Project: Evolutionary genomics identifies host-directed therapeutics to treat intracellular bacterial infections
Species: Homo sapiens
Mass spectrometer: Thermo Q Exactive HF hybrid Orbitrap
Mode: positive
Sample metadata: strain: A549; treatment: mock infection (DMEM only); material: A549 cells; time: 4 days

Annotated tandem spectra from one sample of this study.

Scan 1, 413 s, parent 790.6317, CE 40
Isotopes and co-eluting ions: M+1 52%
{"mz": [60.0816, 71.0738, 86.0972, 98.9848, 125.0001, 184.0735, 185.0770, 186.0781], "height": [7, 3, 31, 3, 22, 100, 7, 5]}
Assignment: Level 3: PC 36:0 | C44H88NO8P | [M+H]+.
Peaks: 186.0781 = C8H12NO4+; 184.0735 = C5H15NO4P+; 125.0001 = C2H6O4P+; 86.0972 = C5H12N+; 60.0816 = C3H10N+

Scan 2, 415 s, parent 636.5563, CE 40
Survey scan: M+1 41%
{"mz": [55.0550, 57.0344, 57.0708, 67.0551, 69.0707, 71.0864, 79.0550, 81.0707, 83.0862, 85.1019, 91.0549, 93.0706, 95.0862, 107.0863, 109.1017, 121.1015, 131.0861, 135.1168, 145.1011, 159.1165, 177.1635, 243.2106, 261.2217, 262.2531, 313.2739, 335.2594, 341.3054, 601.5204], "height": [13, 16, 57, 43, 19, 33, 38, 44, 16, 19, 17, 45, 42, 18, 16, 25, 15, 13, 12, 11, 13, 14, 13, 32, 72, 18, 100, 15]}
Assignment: diacylglycerol; DG 36:3; C39H70O5; [M+NH4]+.
Peaks: 335.2594 = C21H35O3+; 145.1011 = C11H13+; 135.1168 = C10H15+; 131.0861 = C10H11+; 121.1015 = C9H13+; 109.1017 = C8H13+; 107.0863 = C8H11+; 95.0862 = C7H11+; 93.0706 = C7H9+; 91.0549 = C7H7+; 85.1019 = C6H13+; 83.0862 = C6H11+; 81.0707 = C6H9+; 79.0550 = C6H7+; 71.0864 = C5H11+; 69.0707 = C5H9+; 67.0551 = C5H7+; 57.0708 = C4H9+; 57.0344 = C3H5O+; 55.0550 = C4H7+

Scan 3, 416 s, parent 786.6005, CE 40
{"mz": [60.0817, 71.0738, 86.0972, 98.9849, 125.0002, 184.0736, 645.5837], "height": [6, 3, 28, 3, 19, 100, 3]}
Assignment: Ion formula C44H85NO8P+; adduct and structure open.
Peaks: 184.0736 = C5H15NO4P+; 125.0002 = C2H6O4P+; 86.0972 = C5H12N+; 60.0817 = C3H10N+

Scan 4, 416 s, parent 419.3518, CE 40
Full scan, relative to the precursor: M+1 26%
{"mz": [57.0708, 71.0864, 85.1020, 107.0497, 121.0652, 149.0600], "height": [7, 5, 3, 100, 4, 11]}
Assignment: Ion formula C27H47O3+; adduct and structure open.
Peaks: 149.0600 = C9H9O2+; 121.0652 = C8H9O+; 107.0497 = C7H7O+; 71.0864 = C5H11+; 57.0708 = C4H9+

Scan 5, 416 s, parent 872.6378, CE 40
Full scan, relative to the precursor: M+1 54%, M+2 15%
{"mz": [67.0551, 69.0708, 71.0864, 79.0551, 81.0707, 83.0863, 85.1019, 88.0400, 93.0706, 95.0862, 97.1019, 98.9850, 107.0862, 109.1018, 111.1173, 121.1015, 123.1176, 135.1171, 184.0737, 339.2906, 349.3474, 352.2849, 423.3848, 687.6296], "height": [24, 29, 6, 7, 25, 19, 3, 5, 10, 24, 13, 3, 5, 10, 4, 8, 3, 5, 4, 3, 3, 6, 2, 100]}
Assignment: Lipid: PS 42:2 (C48H90NO10P, [M+H]+).
Peaks: 135.1171 = C10H15+; 121.1015 = C9H13+; 111.1173 = C8H15+; 109.1018 = C8H13+; 107.0862 = C8H11+; 97.1019 = C7H13+; 95.0862 = C7H11+; 93.0706 = C7H9+; 88.0400 = C3H6NO2+; 83.0863 = C6H11+; 81.0707 = C6H9+; 79.0551 = C6H7+; 71.0864 = C5H11+; 69.0708 = C5H9+; 67.0551 = C5H7+
